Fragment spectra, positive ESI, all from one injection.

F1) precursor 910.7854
563.505 5% = C36H67O4+, 565.518 6% = C36H69O4+, 575.503 11% = C37H67O4+, 587.504 10% = C38H67O4+, 589.518 7% = C38H69O4+, 601.518 7% = C39H69O4+, 611.502 9% = C40H67O4+, 613.518 5% = C40H69O4+, 625.516 4%, 637.521 2% = C42H69O4+, 639.528 4%, 641.550 5% = C42H73O4+, 893.760 10% = C58H101O6+ (NH3 lost), 910.786 100% = C58H104NO6+ precursor.
Annotation: Level 3: TG 55:6 | C58H100O6 | [M+NH4]+. RT = 10.3 min

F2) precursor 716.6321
369.351 100% = C27H45+, 601.523 4%, 716.623 22%.
Annotation: Level 3: CE 22:5 | C49H78O2 | [M+NH4]+. RT = 10.7 min

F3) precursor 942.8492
591.535 13% = C38H71O4+, 603.535 5% = C39H71O4+, 605.550 10% = C39H73O4+, 615.537 6% = C40H71O4+, 617.552 10% = C40H73O4+, 619.565 8% = C40H75O4+, 629.552 8% = C41H73O4+, 631.567 4% = C41H75O4+, 641.550 9% = C42H73O4+, 643.567 29% = C42H75O4+, 655.568 10% = C43H75O4+, 669.583 5% = C44H77O4+, 925.823 14% = C60H109O6+ (NH3 lost), 942.848 100% = C60H112NO6+ precursor.
Annotation: Level 3: TG 57:4 | C60H108O6 | [M+NH4]+. RT = 10.8 min

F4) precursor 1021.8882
59.064 3%, 920.842 1% = C61H110NO4+ (C4H7NO2 lost), 936.805 25% = C60H106NO6+ (C5H11N lost), 961.751 2%, 961.800 3%, 963.823 1%, 985.766 1%, 1004.898 1%, 1021.892 100% = C65H117N2O6+ precursor.
Annotation: Composition C65H117N2O6+; not identified further. Another ion of the same compound would help confirm this. RT = 10.8 min

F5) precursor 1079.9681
59.063 1%, 994.883 22% = C64H116NO6+ (C5H11N lost), 1019.878 6%, 1019.928 1%, 1021.878 1%, 1021.909 5% = C66H119NO6+•, 1043.905 6%, 1062.960 1%, 1079.967 100% = C69H127N2O6+ precursor.
Annotation: Composition C69H127N2O6+; not identified further. Another ion of the same compound would help confirm this. RT = 11.5 min

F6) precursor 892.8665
323.096 5%, 549.486 10%, 577.518 19%, 591.540 11%, 592.540 12%, 593.578 55%, 605.544 10%, 619.600 100% = C41H79O3+, 621.617 34% = C41H81O3+, 647.629 14%, 815.662 4%, 827.656 17%, 857.709 22%, 875.833 13%.
Annotation: Composition C57H114NO5+; not identified further. Likely class: Glycerolipids. RT = 11.5 min

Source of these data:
Species: Homo sapiens
Sample: material: HuH-7_Lok liver cell line cells; genotype: TM6SF2 knockdown (shRNA); medium: delipidated serum DMEM; dose: 200 µM oleate for 24 h; treatment: BSA-oleate; strain: HuH-7_Lok
Study: Metabolomics Workbench ST000679 - GNPS - Functional genomics study on Non Alcoholic fatty liver disease (NAFLD) - part II
Accession: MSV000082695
